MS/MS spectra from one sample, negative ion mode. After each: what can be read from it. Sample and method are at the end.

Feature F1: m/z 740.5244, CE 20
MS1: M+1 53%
MZ:140.0103 rel:4; MZ:255.2315 rel:4; MZ:279.2320 rel:100 ann:C18H31O2-; MZ:280.2406 rel:15; MZ:281.2491 rel:92 ann:C18H33O2-; MZ:282.2557 rel:19; MZ:476.2821 rel:5; MZ:478.3074 rel:3; MZ:740.5319 rel:36 ann:C41H75NO8P- (precursor)
-> Ion C41H75NO8P-, likely [M-H]- of C41H76NO8P; structure open. Likely class: Glycerophospholipids. Retention time: 4.3 min.

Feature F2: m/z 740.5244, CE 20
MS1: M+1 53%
MZ:255.2352 rel:5; MZ:279.2336 rel:82 ann:C18H31O2-; MZ:280.2332 rel:17; MZ:281.2494 rel:100 ann:C18H33O2-; MZ:282.2492 rel:16; MZ:476.2838 rel:4; MZ:740.5268 rel:39 ann:C41H75NO8P- (precursor)
-> Level 3: PE 18:1_18:2 | C41H76NO8P | [M-H]-. Retention time: 4.3 min.

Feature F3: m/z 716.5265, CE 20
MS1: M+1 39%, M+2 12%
MZ:255.2346 rel:32 ann:C16H31O2-; MZ:256.2397 rel:5; MZ:281.2496 rel:100 ann:C18H33O2-; MZ:282.2542 rel:16; MZ:716.5244 rel:23 ann:C39H75NO8P- (precursor)
-> Lipid: PE 16:0_18:1 (C39H76NO8P, [M-H]-). Retention time: 4.5 min.

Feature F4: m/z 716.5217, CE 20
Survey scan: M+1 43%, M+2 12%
MZ:255.2366 rel:33; MZ:256.2365 rel:5; MZ:281.2480 rel:100 ann:C18H33O2-; MZ:282.2512 rel:20; MZ:452.2800 rel:5 ann:C21H43NO7P-; MZ:716.5209 rel:21 ann:C39H75NO8P- (precursor)
-> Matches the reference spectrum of PE 34:1: C39H76NO8P, ion [M-H]-. Class: phosphatidylethanolamine. Retention time: 4.4 min.

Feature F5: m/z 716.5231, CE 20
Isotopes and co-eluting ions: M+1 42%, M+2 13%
MZ:255.2336 rel:30 ann:C16H31O2-; MZ:256.2369 rel:4; MZ:281.2479 rel:100 ann:C18H33O2-; MZ:282.2527 rel:17; MZ:452.2838 rel:4; MZ:716.5224 rel:19 ann:C39H75NO8P- (precursor)
-> Level 3: PE 16:0_18:1 | C39H76NO8P | [M-H]-. Retention time: 4.5 min.

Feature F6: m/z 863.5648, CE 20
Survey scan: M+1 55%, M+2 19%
MZ:152.9877 rel:3; MZ:223.0002 rel:2 ann:C6H8O7P-; MZ:223.0120 rel:1; MZ:240.9991 rel:3 ann:C9H5O8-; MZ:241.0162 rel:11; MZ:242.0284 rel:1; MZ:281.2503 rel:18 ann:C18H33O2-; MZ:282.2534 rel:3; MZ:283.2248 rel:1; MZ:283.2636 rel:21 ann:C18H35O2-; MZ:284.2534 rel:3; MZ:284.2750 rel:1; MZ:285.2749 rel:1; MZ:297.0464 rel:3; MZ:315.0341 rel:2; MZ:417.2534 rel:1; MZ:419.2335 rel:4 ann:C24H36O4P-; MZ:419.2580 rel:10; MZ:419.2858 rel:3; MZ:419.4191 rel:2; MZ:420.2592 rel:3; MZ:437.2682 rel:1; MZ:580.3124 rel:1; MZ:581.3112 rel:4 ann:C27H50O11P-; MZ:581.3522 rel:1; MZ:582.3364 rel:1; MZ:599.3240 rel:3 ann:C27H52O12P-; MZ:853.5513 rel:2; MZ:863.5659 rel:100 ann:C45H84O13P- (precursor)
-> Ion C45H84O13P-, likely [M-H]- of C45H85O13P; structure open. Retention time: 4.3 min.

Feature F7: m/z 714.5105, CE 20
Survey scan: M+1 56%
MZ:140.0029 rel:3; MZ:196.0448 rel:4; MZ:255.2327 rel:28 ann:C16H31O2-; MZ:256.2415 rel:6; MZ:279.2339 rel:100 ann:C18H31O2-; MZ:280.2368 rel:21; MZ:281.2499 rel:3; MZ:714.5045 rel:21 ann:C39H73NO8P- (precursor)
-> Ion C39H73NO8P-, likely [M-H]- of C39H74NO8P; structure open. Likely class: Glycerophospholipids. Retention time: 4.3 min.

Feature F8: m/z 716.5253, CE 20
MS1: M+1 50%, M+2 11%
MZ:140.0129 rel:5 ann:C2H7NO4P-; MZ:255.2340 rel:31 ann:C16H31O2-; MZ:256.2351 rel:5; MZ:281.2481 rel:100 ann:C18H33O2-; MZ:282.2509 rel:22; MZ:716.5281 rel:20 ann:C39H75NO8P- (precursor)
-> Head-group and chain ions give phosphatidylethanolamine: PE 16:0_18:1, C39H76NO8P, [M-H]-. Retention time: 4.5 min.

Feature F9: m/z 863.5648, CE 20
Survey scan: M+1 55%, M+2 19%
MZ:152.9950 rel:4 ann:C3H6O5P-; MZ:223.0020 rel:2 ann:C6H8O7P-; MZ:240.9939 rel:3; MZ:241.0134 rel:8; MZ:242.0243 rel:1; MZ:281.2487 rel:16 ann:C18H33O2-; MZ:282.2517 rel:3; MZ:283.2631 rel:20 ann:C18H35O2-; MZ:284.2726 rel:4; MZ:315.0559 rel:2; MZ:417.2444 rel:1; MZ:418.2603 rel:2; MZ:419.2503 rel:3; MZ:419.2770 rel:1 ann:C32H35-; MZ:472.3301 rel:1; MZ:581.3304 rel:8 ann:C24H54O13P-; MZ:582.3395 rel:1; MZ:583.3353 rel:1; MZ:599.3154 rel:2; MZ:600.3308 rel:1; MZ:816.6175 rel:4; MZ:849.4139 rel:1; MZ:850.5874 rel:1; MZ:863.5696 rel:100 ann:C45H84O13P- (precursor)
-> Head-group and chain ions give phosphatidylinositol: PI 18:0_18:1, C45H85O13P, [M-H]-. Retention time: 4.3 min.

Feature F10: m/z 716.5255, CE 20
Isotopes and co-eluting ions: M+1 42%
MZ:140.0108 rel:3; MZ:255.2331 rel:37 ann:C16H31O2-; MZ:256.2308 rel:4; MZ:281.2489 rel:100 ann:C18H33O2-; MZ:282.2524 rel:19; MZ:452.2744 rel:4; MZ:716.5248 rel:23 ann:C39H75NO8P- (precursor)
-> phosphatidylethanolamine; PE 16:0_18:1; C39H76NO8P; [M-H]-. Retention time: 4.5 min.

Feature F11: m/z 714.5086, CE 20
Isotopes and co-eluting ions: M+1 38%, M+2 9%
MZ:255.2330 rel:35 ann:C16H31O2-; MZ:256.2325 rel:9; MZ:279.2327 rel:100 ann:C18H31O2-; MZ:280.2356 rel:18; MZ:452.2828 rel:4; MZ:714.5079 rel:28 ann:C39H73NO8P- (precursor)
-> Ion C39H73NO8P-, likely [M-H]- of C39H74NO8P; structure open. Likely class: Glycerophospholipids. Retention time: 4.2 min.

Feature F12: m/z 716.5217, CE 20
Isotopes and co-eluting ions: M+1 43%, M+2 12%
MZ:140.0105 rel:4; MZ:255.2354 rel:39; MZ:256.2325 rel:9; MZ:281.2491 rel:100 ann:C18H33O2-; MZ:282.2543 rel:21; MZ:716.5273 rel:28 ann:C39H75NO8P- (precursor)
-> phosphatidylethanolamine; PE 16:0_18:1; C39H76NO8P; [M-H]-. Retention time: 4.4 min.

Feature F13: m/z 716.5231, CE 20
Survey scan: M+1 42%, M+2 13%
MZ:255.2338 rel:31 ann:C16H31O2-; MZ:256.2367 rel:8; MZ:281.2493 rel:100 ann:C18H33O2-; MZ:282.2523 rel:21; MZ:452.2874 rel:6; MZ:716.5237 rel:26 ann:C39H75NO8P- (precursor)
-> phosphatidylethanolamine; PE 16:0_18:1; C39H76NO8P; [M-H]-. Retention time: 4.5 min.

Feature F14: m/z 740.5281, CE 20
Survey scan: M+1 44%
MZ:255.2301 rel:10; MZ:279.2330 rel:83 ann:C18H31O2-; MZ:280.0658 rel:5; MZ:280.2469 rel:11; MZ:280.8049 rel:3; MZ:281.2477 rel:100 ann:C18H33O2-; MZ:282.2550 rel:14; MZ:283.2600 rel:4; MZ:458.2681 rel:3; MZ:476.2818 rel:5 ann:C23H43NO7P-; MZ:480.3064 rel:5; MZ:740.5180 rel:47 ann:C41H75NO8P- (precursor)
-> Ion C41H75NO8P-, likely [M-H]- of C41H76NO8P; structure open. Likely class: Glycerophospholipids. Retention time: 4.3 min.

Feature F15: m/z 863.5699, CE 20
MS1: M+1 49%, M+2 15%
MZ:152.9951 rel:5 ann:C3H6O5P-; MZ:172.0162 rel:1; MZ:223.0068 rel:6; MZ:241.0120 rel:18 ann:C6H10O8P-; MZ:241.0378 rel:2; MZ:259.0268 rel:3 ann:C13H7O6-; MZ:281.2495 rel:21 ann:C18H33O2-; MZ:282.2494 rel:4; MZ:283.2621 rel:26; MZ:284.2595 rel:3; MZ:284.2833 rel:2; MZ:297.0370 rel:5 ann:C9H14O9P-; MZ:315.0506 rel:2; MZ:409.8296 rel:3; MZ:417.2330 rel:1; MZ:419.2610 rel:10 ann:C28H35O3-; MZ:420.2661 rel:4; MZ:438.2666 rel:1; MZ:559.3396 rel:2 ann:C29H52O8P-; MZ:579.3135 rel:1 ann:C24H52O13P-; MZ:580.2801 rel:1; MZ:581.3129 rel:8 ann:C27H50O11P-; MZ:582.3210 rel:3; MZ:583.3088 rel:1; MZ:599.3268 rel:2; MZ:861.6275 rel:1; MZ:863.5650 rel:100 ann:C45H84O13P- (precursor)
-> Lipid: PI 18:0_18:1 (C45H85O13P, [M-H]-). Retention time: 4.3 min.

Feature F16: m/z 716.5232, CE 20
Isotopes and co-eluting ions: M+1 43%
MZ:255.2342 rel:32 ann:C16H31O2-; MZ:256.2371 rel:5; MZ:281.2479 rel:100 ann:C18H33O2-; MZ:282.2531 rel:23; MZ:283.2523 rel:4; MZ:452.2830 rel:6; MZ:716.5178 rel:22 ann:C39H75NO8P- (precursor)
-> [M-H]- of PE 16:0_18:1, C39H76NO8P (rule-based lipid annotation). Chain lengths come from the fragments; sn-positions and double-bond positions are open. Retention time: 4.5 min.

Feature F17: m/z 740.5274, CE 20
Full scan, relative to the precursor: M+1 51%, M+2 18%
MZ:196.0377 rel:5 ann:C5H11NO5P-; MZ:255.2320 rel:8 ann:C16H31O2-; MZ:279.2337 rel:82 ann:C18H31O2-; MZ:279.3279 rel:4; MZ:280.2314 rel:8; MZ:280.2478 rel:10; MZ:281.2488 rel:100 ann:C18H33O2-; MZ:282.2530 rel:23; MZ:282.3506 rel:3; MZ:740.5257 rel:44 ann:C41H75NO8P- (precursor)
-> Level 3: PE 18:1_18:2 | C41H76NO8P | [M-H]-. Retention time: 4.3 min.

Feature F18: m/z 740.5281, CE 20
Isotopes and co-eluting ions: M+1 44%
MZ:140.0114 rel:6 ann:C2H7NO4P-; MZ:196.0376 rel:4 ann:C5H11NO5P-; MZ:255.2359 rel:11; MZ:279.2332 rel:100 ann:C18H31O2-; MZ:280.2302 rel:16 ann:C17H30NO2-; MZ:280.2450 rel:16; MZ:281.2483 rel:100 ann:C18H33O2-; MZ:282.2530 rel:43; MZ:740.5206 rel:30 ann:C41H75NO8P- (precursor)
-> phosphatidylethanolamine; PE 18:1_18:2; C41H76NO8P; [M-H]-. Chain lengths come from the fragments; sn-positions and double-bond positions are open. Retention time: 4.3 min.

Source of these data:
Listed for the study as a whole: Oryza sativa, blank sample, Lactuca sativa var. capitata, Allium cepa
Acquired on: Waters Xevo G2 Q-Tof
Sample: tissue: fruit storage parenchyma(fruit flesh); organism: Citrullus lanatus subsp. Vulgaris
Title: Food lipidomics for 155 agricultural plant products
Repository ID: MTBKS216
